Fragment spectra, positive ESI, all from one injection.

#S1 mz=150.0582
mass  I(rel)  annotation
56.0495  1000  C3H6N+
61.0106  811  C2H5S+
87.0264  194  C4H7S+
102.0553  132  C4H8NO2+
104.0526  441  C4H10NS+
133.0319  290  C5H9O2S+
Assignment: Level 2: Methionine | C5H11NO2S | [M+H]+ | CSCCC(N)C(=O)O. Compound class: Organic acids and derivatives / Carboxylic acids and derivatives. Eluted at 1050 s. Energy setting: 50.

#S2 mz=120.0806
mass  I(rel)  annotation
56.0493  79  C3H6N+
74.0600  114
77.0385  35  C6H5+
91.0541  66  C7H7+
93.0699  97  C7H9+
102.0549  25
103.0542  498  C8H7+
120.0807  1000  C8H10N+ (precursor)
Assignment: Ion formula C8H10N+; adduct and structure open. Possibly formed in the source. Estimated probability 1.00. Eluted at 1050 s. Energy setting: 50.

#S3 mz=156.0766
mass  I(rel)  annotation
83.0606  120  C4H7N2+
93.0448  94  C5H5N2+
95.0603  60  C5H7N2+
110.0711  1000  C5H8N3+
Assignment: Ion formula C6H10N3O2+; adduct and structure open. Likely class: Carboxylic acids and derivatives. Possibly formed in the source. Estimated probability 1.00. Eluted at 1050 s. Energy setting: 50.

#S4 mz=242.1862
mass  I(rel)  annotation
84.0809  882  C5H10N+
85.0401  336  C3H5N2O+
86.0963  562  C5H12N+
113.1075  374  C6H13N2+
141.1022  693  C7H13N2O+
225.1599  1000  C12H21N2O2+
Assignment: Likely formula C12H23N3O2 ([M+H]+, ion C12H24N3O2+). Estimated probability 0.73. Eluted at 1050 s. Energy setting: 50.
Chance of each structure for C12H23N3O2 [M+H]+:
34% 3-(4-aminobutyl)-6-(2-methylpropyl)piperazine-2,5-dione, CC(C)CC1NC(=O)C(CCCCN)NC1=O
12% 3-(4-aminobutyl)-6-[(2S)-butan-2-yl]piperazine-2,5-dione, CCC(C)C1NC(=O)C(CCCCN)NC1=O (in silico)
54% not listed

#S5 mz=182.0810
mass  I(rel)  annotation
81.0556  422
91.0541  537  C7H7+ benzyl/tropylium
109.0760  509
119.0491  518  C8H7O+
123.0445  652  C7H7O2+
136.0758  1000  C8H10NO+ tyrosine immonium
Assignment: [M+H]+ of C9H11NO3: Tyrosine, NC(Cc1ccc(O)cc1)C(=O)O. Likely class: Carboxylic acids and derivatives. Estimated probability 0.91. Eluted at 1050 s. Energy setting: 50.
Chance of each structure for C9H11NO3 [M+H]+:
91% Tyrosine, NC(Cc1ccc(O)cc1)C(=O)O
9% not listed

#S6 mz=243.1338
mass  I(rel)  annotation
84.0442  221  C4H6NO+
84.0809  792  C5H10N+
86.0972  281  C5H12N+
98.0600  319  C5H8NO+
98.0892  264
98.0961  1000  C6H12N+
98.8611  172
98.9198  175
126.0544  194  C6H8NO2+
Assignment: Ion formula C11H19N2O4+; adduct and structure open. Estimated probability 0.99. Eluted at 1050 s. Energy setting: 50.

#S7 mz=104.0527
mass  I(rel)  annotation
56.0494  1000  C3H6N+
57.0335  80
58.0652  120  C3H8N+
61.0106  621  C2H5S+
74.0601  46
87.0438  54
Assignment: Ion formula C4H10NS+; adduct and structure open. Possibly formed in the source. Estimated probability 1.00. Eluted at 1051 s. Energy setting: 50.

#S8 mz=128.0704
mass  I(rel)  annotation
55.0542  300  C4H7+
70.0649  157  C4H8N+
82.0652  1000  C5H8N+
100.0758  282  C5H10NO+
128.0705  496  C6H10NO2+ (precursor)
Assignment: Ion formula C6H10NO2+; adduct and structure open. Estimated probability 1.00. Eluted at 1051 s. Energy setting: 50.
Chance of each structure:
31% O=C(O)C1=NCCCC1 as [M+H]+
7% Isoguvacine, O=C(O)C1=CCNCC1 as [M+H]+
4% O=C(O)C1CCC(O)CN1 as [M+H-H2O]+
4% 4-Methylene-proline, C=C1CNC(C(=O)O)C1 as [M+H]+
54% not listed

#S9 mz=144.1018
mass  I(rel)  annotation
70.0648  268  C4H8N+
87.1165  105
98.0600  332  C5H8NO+
98.0964  1000  C6H12N+
144.1014  264  C7H14NO2+ (precursor)
Assignment: Ion formula C7H14NO2+; adduct and structure open. Likely class: Carboxylic acids and derivatives. Estimated probability 1.00. Eluted at 1051 s. Energy setting: 50.

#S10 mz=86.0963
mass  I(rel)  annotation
41.0385  69  C3H5+
42.0337  13  C2H4N+
43.0542  63  C3H7+
44.0494  245  C2H6N+
57.0573  17
58.0650  10  C3H8N+
69.0698  106  C5H9+
86.0964  1000  C5H12N+ (precursor)
Assignment: Ion formula C5H12N+; adduct and structure open. Estimated probability 1.00. Eluted at 1051 s. Energy setting: 50.

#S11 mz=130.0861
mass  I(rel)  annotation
84.0443  202  C4H6NO+
84.0807  1000  C5H10N+
130.0863  177  C6H12NO2+ (precursor)
Assignment: Ion formula C6H12NO2+; adduct and structure open. Likely class: Carboxylic acids and derivatives. Estimated probability 1.00. Eluted at 1051 s. Energy setting: 50.

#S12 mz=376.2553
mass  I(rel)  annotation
56.0496  48  C3H6N+
82.8825  44
84.0806  1000  C5H10N+
129.1023  562  C6H13N2O+
130.0863  83  C6H12NO2+
287.3163  43
340.0146  41
Assignment: Likely formula C16H33N5O5 ([M+H]+, ion C16H34N5O5+). Likely class: Polypeptides. Estimated probability 0.98. Eluted at 1051 s. Energy setting: 50.
Chance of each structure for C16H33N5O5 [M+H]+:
21% lysylthreonyllysine, CC(O)C(NC(=O)C(N)CCCCN)C(=O)NC(CCCCN)C(=O)O
6% threonyllysyllysine, CC(O)C(N)C(=O)NC(CCCCN)C(=O)NC(CCCCN)C(=O)O
73% not listed

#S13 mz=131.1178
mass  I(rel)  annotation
41.0385  151  C3H5+
46.0287  379  CH4NO+
58.0286  255  C2H4NO+
69.0697  624  C5H9+
72.0804  104  C4H10N+
85.0841  447
86.0964  1000  C5H12N+
103.0546  226
105.8984  96
114.0911  534  C6H12NO+
131.1181  327  C6H15N2O+ (precursor)
Assignment: Likely formula C6H14N2O ([M+H]+, ion C6H15N2O+). Likely class: Carboxylic acids and derivatives. Estimated probability 0.97. Eluted at 1051 s. Energy setting: 50.
Chance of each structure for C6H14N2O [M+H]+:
45% N-(5-aminopentyl)formamide, NCCCCCNC=O
55% not listed

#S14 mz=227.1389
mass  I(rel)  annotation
58.0652  1000  C3H8N+
61.9667  408
68.0498  595  C4H6N+
82.0650  501  C5H8N+
153.1386  577  C9H17N2+
167.0882  474
181.1335  938  C10H17N2O+
227.1377  528  C11H19N2O3+ (precursor)
Assignment: Likely formula C11H18N2O3 ([M+H]+, ion C11H19N2O3+). Likely class: Carboxylic acids and derivatives. Estimated probability 0.95. Eluted at 1051 s. Energy setting: 50.

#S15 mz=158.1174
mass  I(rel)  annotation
83.1110  171
112.1120  1000  C7H14N+
116.8436  157
158.1171  493  C8H16NO2+ (precursor)
Assignment: Ion formula C8H16NO2+; adduct and structure open. Likely class: Carboxylic acids and derivatives. Estimated probability 0.99. Eluted at 1051 s. Energy setting: 50.

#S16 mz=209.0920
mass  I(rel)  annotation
70.0650  1000  C4H8N+
84.0444  326  C4H6NO+
96.0033  181
165.9000  184
181.0973  324  C9H13N2O2+
Assignment: Ion formula C10H13N2O3+; adduct and structure open. Likely class: Carboxylic acids and derivatives. Estimated probability 0.97. Eluted at 1051 s. Energy setting: 50.
Chance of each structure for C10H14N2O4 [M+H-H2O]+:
14% PyroGlu-Pro, O=C1CCC(C(=O)N2CCCC2C(=O)O)N1
6% Cyclo(Pro-Glu), O=C(O)CCC1NC(=O)C2CCCN2C1=O
80% not listed

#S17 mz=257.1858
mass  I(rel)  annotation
70.0651  112  C4H8N+
84.0807  151  C5H10N+
98.0603  296  C5H8NO+
98.0964  1000  C6H12N+
Assignment: Ion formula C13H25N2O3+; adduct and structure open. Estimated probability 0.97. Eluted at 1051 s. Energy setting: 50.

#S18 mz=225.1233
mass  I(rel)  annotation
58.0652  907  C3H8N+
84.0445  1000  C4H6NO+
86.0965  786  C5H12N+
111.0548  408  C5H7N2O+
114.8840  358
168.0693  465
169.9586  323
183.7976  331
225.1269  405
Assignment: Ion formula C11H17N2O3+; adduct and structure open. Estimated probability 0.99. Eluted at 1052 s. Energy setting: 50.

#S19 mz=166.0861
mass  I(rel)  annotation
103.0542  149  C8H7+
120.0807  1000  C8H10N+
Assignment: [M+H]+ of Phenylalanine (C9H11NO2); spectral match. NC(Cc1ccccc1)C(=O)O. Class: Organic acids and derivatives / Carboxylic acids and derivatives. Eluted at 1053 s. Energy setting: 50.

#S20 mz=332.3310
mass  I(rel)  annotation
58.0651  458  C3H8N+
91.0542  1000  C7H7+
240.2685  255  C16H34N+
332.3309  455  C23H42N+ (precursor)
Assignment: Ion formula C23H42N+; adduct and structure open. Likely class: Benzene and substituted derivatives. Estimated probability 1.00. Eluted at 1053 s. Energy setting: 50.

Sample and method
Mass spectrometer: Thermo Orbitrap Exploris 240
Run type: pooled QC
Sample metadata: material: Bacterial cells
Data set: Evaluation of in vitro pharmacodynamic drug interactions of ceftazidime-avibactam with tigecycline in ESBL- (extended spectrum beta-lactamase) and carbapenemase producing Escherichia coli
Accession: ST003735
